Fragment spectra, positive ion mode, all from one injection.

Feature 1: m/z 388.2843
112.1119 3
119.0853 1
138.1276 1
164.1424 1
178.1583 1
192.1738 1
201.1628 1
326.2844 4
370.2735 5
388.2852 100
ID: The ion is C24H38NO3+. tR 425 s.
Assigned peaks: 112.1119 C7H14N+ | 119.0853 C9H11+ | 138.1276 C9H16N+ | 164.1424 C11H18N+ | 178.1583 C12H20N+ | 192.1738 C13H22N+ | 201.1628 C15H21+ | 326.2844 C23H36N+ (CH2O3 lost) | 370.2735 C24H36NO2+ (H2O lost) | 388.2852 precursor

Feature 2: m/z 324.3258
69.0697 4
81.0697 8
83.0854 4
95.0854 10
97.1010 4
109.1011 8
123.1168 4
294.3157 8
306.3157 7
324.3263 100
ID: The ion is C21H42NO+. tR 574 s.
Assigned peaks: 69.0697 C5H9+ | 81.0697 C6H9+ | 83.0854 C6H11+ | 95.0854 C7H11+ | 97.1010 C7H13+ | 109.1011 C8H13+ | 123.1168 C9H15+ | 294.3157 C20H40N+ (CH2O lost) | 306.3157 C21H40N+ (H2O lost) | 324.3263 precursor

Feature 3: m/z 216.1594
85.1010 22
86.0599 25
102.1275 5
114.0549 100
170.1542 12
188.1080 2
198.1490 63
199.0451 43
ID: Ion C11H22NO3+, likely [M+H]+ of C11H21NO3; structure open. tR 512 s.
Candidates for C11H21NO3 [M+H]+, with the chance of each: 5-(3-methylpentan-2-ylamino)-5-oxopentanoic acid, CCC(C)C(C)NC(=O)CCCC(=O)O, p=5% | 5-(hexylamino)-5-oxopentanoic acid, CCCCCCNC(=O)CCCC(=O)O, p=5% | not listed, p=90%
Assigned peaks: 85.1010 C6H13+ | 86.0599 C4H8NO+ | 102.1275 C6H16N+ | 114.0549 C5H8NO2+ | 170.1542 C10H20NO+ (CH2O2 lost) | 198.1490 C11H20NO2+ (H2O lost)

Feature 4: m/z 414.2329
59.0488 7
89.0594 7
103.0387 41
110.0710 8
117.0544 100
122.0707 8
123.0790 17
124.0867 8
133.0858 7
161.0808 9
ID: Ion C17H36NO10+, likely [M+NH4]+ of C17H32O10; structure open. Class: Carboxylic acids and derivatives. tR 365 s.
Candidates for C17H32O10 [M+NH4]+, with the chance of each: COC(=O)CCOCCOCCOCCOCCOCCOCC(=O)OC, p=19% | COC(=O)CCOCCOCCOCCOCCOCCOCCC(=O)O, p=9% | CCOC(=O)COCCOCCOCCOCCOCCOCC(=O)OC (in silico), p=8% | not listed, p=64%
Assigned peaks: 59.0488 C3H7O+ | 89.0594 C4H9O2+ | 103.0387 C4H7O3+ | 117.0544 C5H9O3+ | 133.0858 C6H13O3+ | 161.0808 C7H13O4+

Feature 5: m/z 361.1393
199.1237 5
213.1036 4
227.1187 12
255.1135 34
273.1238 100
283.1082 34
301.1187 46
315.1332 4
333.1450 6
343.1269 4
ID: Ion C18H21N2O6+, likely [M+H]+ of C18H20N2O6; structure open. tR 504 s.
Candidates for C18H20N2O6 [M+H]+, with the chance of each: CC1=C(CCC(=O)O)C(=Cc2[nH]c(C=O)c(C)c2CCC(=O)O)NC1=O (in silico), p=9% | Cc1c(-c2[nH]c(C=O)c(CCC(=O)O)c2C)[nH]c(C=O)c1CCC(=O)O (in silico), p=3% | Cc1c(C=O)[nH]c(-c2[nH]c(C=O)c(C)c2CCC(=O)O)c1CCC(=O)O (in silico), p=3% | not listed, p=85%
Assigned peaks: 199.1237 C13H15N2+ | 227.1187 C14H15N2O+ | 255.1135 C15H15N2O2+ | 273.1238 C15H17N2O3+ (C3H4O3 lost) | 283.1082 C16H15N2O3+ (C2H6O3 lost) | 301.1187 C16H17N2O4+ (C2H4O2 lost) | 315.1332 C17H19N2O4+ (CH2O2 lost) | 333.1450 C17H21N2O5+ (CO lost)

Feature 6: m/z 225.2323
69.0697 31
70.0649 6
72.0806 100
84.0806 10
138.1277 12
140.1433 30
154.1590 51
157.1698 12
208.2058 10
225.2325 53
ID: The ion is C14H29N2+. tR 345 s.
Assigned peaks: 69.0697 C5H9+ | 70.0649 C4H8N+ | 72.0806 C4H10N+ | 84.0806 C5H10N+ | 138.1277 C9H16N+ (C5H13N lost) | 140.1433 C9H18N+ (C5H11N lost) | 154.1590 C10H20N+ (C4H9N lost) | 157.1698 C9H21N2+ (C5H8 lost) | 208.2058 C14H26N+ (NH3 lost) | 225.2325 precursor

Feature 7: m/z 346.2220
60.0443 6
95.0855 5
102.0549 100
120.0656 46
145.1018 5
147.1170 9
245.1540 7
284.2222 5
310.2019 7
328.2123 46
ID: No annotation. tR 329 s.

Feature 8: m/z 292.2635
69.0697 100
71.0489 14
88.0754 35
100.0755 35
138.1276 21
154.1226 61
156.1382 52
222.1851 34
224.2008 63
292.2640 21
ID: The ion is C19H34NO+. tR 544 s.
Assigned peaks: 69.0697 C5H9+ | 71.0489 C4H7O+ | 88.0754 C4H10NO+ | 100.0755 C5H10NO+ | 138.1276 C9H16N+ | 154.1226 C9H16NO+ | 156.1382 C9H18NO+ | 222.1851 C14H24NO+ (C5H10 lost) | 224.2008 C14H26NO+ (C5H8 lost) | 292.2640 precursor

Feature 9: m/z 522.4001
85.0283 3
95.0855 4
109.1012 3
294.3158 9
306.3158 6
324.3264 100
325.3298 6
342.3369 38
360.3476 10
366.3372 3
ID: Ion C27H56NO8+, likely [M+H]+ of C27H55NO8; structure open. tR 522 s.
Assigned peaks: 294.3158 C20H40N+ | 324.3264 C21H42NO+ | 342.3369 C21H44NO2+ | 360.3476 C21H46NO3+

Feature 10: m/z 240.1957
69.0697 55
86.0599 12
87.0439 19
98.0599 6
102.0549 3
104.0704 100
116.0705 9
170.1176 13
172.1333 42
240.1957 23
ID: The ion is C14H26NO2+. tR 356 s.
Assigned peaks: 69.0697 C5H9+ | 86.0599 C4H8NO+ | 87.0439 C4H7O2+ | 98.0599 C5H8NO+ | 104.0704 C4H10NO2+ | 116.0705 C5H10NO2+ | 170.1176 C9H16NO2+ (C5H10 lost) | 172.1333 C9H18NO2+ (C5H8 lost) | 240.1957 precursor

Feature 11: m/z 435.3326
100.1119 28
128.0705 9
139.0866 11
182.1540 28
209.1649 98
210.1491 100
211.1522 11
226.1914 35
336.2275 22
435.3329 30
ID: Best ion formula, uncertain: C24H43N4O3+. tR 425 s.
Assigned peaks: 100.1119 C6H14N+ | 128.0705 C6H10NO2+ | 139.0866 C7H11N2O+ | 182.1540 C11H20NO+ | 209.1649 C12H21N2O+ | 210.1491 C12H20NO2+ | 226.1914 C12H24N3O+ | 336.2275 C18H30N3O3+ (C6H13N lost) | 435.3329 precursor

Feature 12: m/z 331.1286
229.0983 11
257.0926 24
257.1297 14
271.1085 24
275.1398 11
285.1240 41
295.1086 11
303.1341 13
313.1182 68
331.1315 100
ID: The ion is C17H19N2O5+. tR 465 s.
Assigned peaks: 257.0926 C14H13N2O3+ (C3H6O2 lost) | 271.1085 C15H15N2O3+ (C2H4O2 lost) | 275.1398 C15H19N2O3+ (C2O2 lost) | 285.1240 C16H17N2O3+ (CH2O2 lost) | 303.1341 C16H19N2O4+ (CO lost) | 313.1182 C17H17N2O4+ (H2O lost) | 331.1315 precursor

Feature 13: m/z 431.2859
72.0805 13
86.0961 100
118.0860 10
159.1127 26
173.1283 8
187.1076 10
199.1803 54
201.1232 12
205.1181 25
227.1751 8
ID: Ion C20H39N4O6+, likely [M+H]+ of C20H38N4O6; structure open. tR 436 s.
Assigned peaks: 72.0805 C4H10N+ | 86.0961 C5H12N+ | 118.0860 C5H12NO2+ | 159.1127 C7H15N2O2+ | 173.1283 C8H17N2O2+ | 187.1076 C8H15N2O3+ | 199.1803 C11H23N2O+ | 201.1232 C9H17N2O3+ | 205.1181 C8H17N2O4+ | 227.1751 C12H23N2O2+

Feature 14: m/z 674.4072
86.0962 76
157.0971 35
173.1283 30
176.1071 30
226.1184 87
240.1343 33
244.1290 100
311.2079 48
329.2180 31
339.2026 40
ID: Ion C30H56N7O10+, likely [M+H]+ of C30H55N7O10; structure open. tR 473 s.
Assigned peaks: 86.0962 C5H12N+ | 157.0971 C7H13N2O2+ | 173.1283 C8H17N2O2+ | 176.1071 C11H14NO+ | 226.1184 C10H16N3O3+ | 240.1343 C11H18N3O3+ | 244.1290 C10H18N3O4+ | 311.2079 C15H27N4O3+ | 329.2180 C15H29N4O4+ | 339.2026 C16H27N4O4+

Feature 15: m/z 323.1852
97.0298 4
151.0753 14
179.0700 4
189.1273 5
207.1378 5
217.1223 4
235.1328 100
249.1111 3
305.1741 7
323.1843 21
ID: The ion is C18H27O5+. tR 584 s.
Assigned peaks: 151.0753 C9H11O2+ | 189.1273 C13H17O+ | 207.1378 C13H19O2+ | 217.1223 C14H17O2+ | 235.1328 C14H19O3+ (C4H8O2 lost) | 305.1741 C18H25O4+ (H2O lost) | 323.1843 precursor

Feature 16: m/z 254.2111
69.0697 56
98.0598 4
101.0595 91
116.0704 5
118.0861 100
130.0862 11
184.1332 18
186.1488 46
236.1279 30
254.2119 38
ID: The ion is C15H28NO2+. tR 434 s.
Assigned peaks: 69.0697 C5H9+ | 98.0598 C5H8NO+ | 101.0595 C5H9O2+ | 116.0704 C5H10NO2+ | 118.0861 C5H12NO2+ | 130.0862 C6H12NO2+ | 184.1332 C10H18NO2+ (C5H10 lost) | 186.1488 C10H20NO2+ (C5H8 lost) | 254.2119 precursor

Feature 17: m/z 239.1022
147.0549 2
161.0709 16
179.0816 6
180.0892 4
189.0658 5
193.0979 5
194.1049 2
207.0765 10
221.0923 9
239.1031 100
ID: Ion C11H15N2O4+, likely [M+H]+ of C11H14N2O4; structure open. tR 344 s.
Candidates for C11H14N2O4 [M+H]+, with the chance of each: 3-[5-(3-methoxy-3-oxopropyl)pyrazin-2-yl]propanoic acid, COC(=O)CCc1cnc(CCC(=O)O)cn1, p=13% | not listed, p=87%
Assigned peaks: 147.0549 C8H7N2O+ (C3H8O3 lost) | 161.0709 C9H9N2O+ (C2H6O3 lost) | 179.0816 C9H11N2O2+ (C2H4O2 lost) | 180.0892 C9H12N2O2+• | 189.0658 C10H9N2O2+ (CH6O2 lost) | 193.0979 C10H13N2O2+ (CH2O2 lost) | 194.1049 C10H14N2O2+• | 207.0765 C10H11N2O3+ (CH4O lost) | 221.0923 C11H13N2O3+ (H2O lost) | 239.1031 precursor

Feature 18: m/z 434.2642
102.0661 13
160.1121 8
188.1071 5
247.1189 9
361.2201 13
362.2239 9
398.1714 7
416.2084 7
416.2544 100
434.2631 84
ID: The ion is C23H36N3O5+. tR 557 s.
Assigned peaks: 102.0661 C3H8N3O+ | 160.1121 C11H14N+ | 188.1071 C12H14NO+ | 416.2544 C23H34N3O4+ (H2O lost) | 434.2631 precursor

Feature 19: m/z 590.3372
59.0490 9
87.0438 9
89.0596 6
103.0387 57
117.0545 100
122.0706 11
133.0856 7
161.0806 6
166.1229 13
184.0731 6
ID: Ion C25H52NO14+, likely [M+NH4]+ of C25H48O14; structure open. tR 474 s.
Candidates for C25H48O14 [M+NH4]+, with the chance of each: COC(=O)CCOCCOCCOCCOCCOCCOCCOCCOCCOCCOCC(=O)OC, p=26% | CCOC(=O)COCCOCCOCCOCCOCCOCCOCCOCCOCCOCC(=O)OC (in silico), p=9% | COC(=O)COCCOCCOCCOCCOCCOCCOCCOCCOCCOCCOC(C)=O, p=8% | COC(=O)CCOCCOCCOCCOCCOCCOCCOCCOCCOCCOCCC(=O)O, p=5% | not listed, p=52%
Assigned peaks: 59.0490 C3H7O+ | 87.0438 C4H7O2+ | 89.0596 C4H9O2+ | 103.0387 C4H7O3+ | 117.0545 C5H9O3+ | 133.0856 C6H13O3+ | 161.0806 C7H13O4+ | 166.1229 C10H16NO+

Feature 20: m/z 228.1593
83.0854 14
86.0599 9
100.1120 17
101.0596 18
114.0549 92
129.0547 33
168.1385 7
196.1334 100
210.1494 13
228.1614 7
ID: Ion C12H22NO3+, likely [M+H]+ of C12H21NO3; structure open. tR 576 s.
Candidates for C12H21NO3 [M+H]+, with the chance of each: COC(=O)CCCC(=O)NC1CCCCC1 (in silico), p=16% | not listed, p=84%
Assigned peaks: 83.0854 C6H11+ | 86.0599 C4H8NO+ | 100.1120 C6H14N+ | 101.0596 C5H9O2+ | 114.0549 C5H8NO2+ | 129.0547 C6H9O3+ (C6H13N lost) | 168.1385 C10H18NO+ (C2H4O2 lost) | 196.1334 C11H18NO2+ (CH4O lost) | 210.1494 C12H20NO2+ (H2O lost) | 228.1614 precursor

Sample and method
Source given for the study: environmental samples
Instrument: Q Exactive
Preparation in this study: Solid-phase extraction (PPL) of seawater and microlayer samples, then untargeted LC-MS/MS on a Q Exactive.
Material: total organic matter
Extract: solid-phase extraction (PPL)
Setting: seaspray mesocosm
Project: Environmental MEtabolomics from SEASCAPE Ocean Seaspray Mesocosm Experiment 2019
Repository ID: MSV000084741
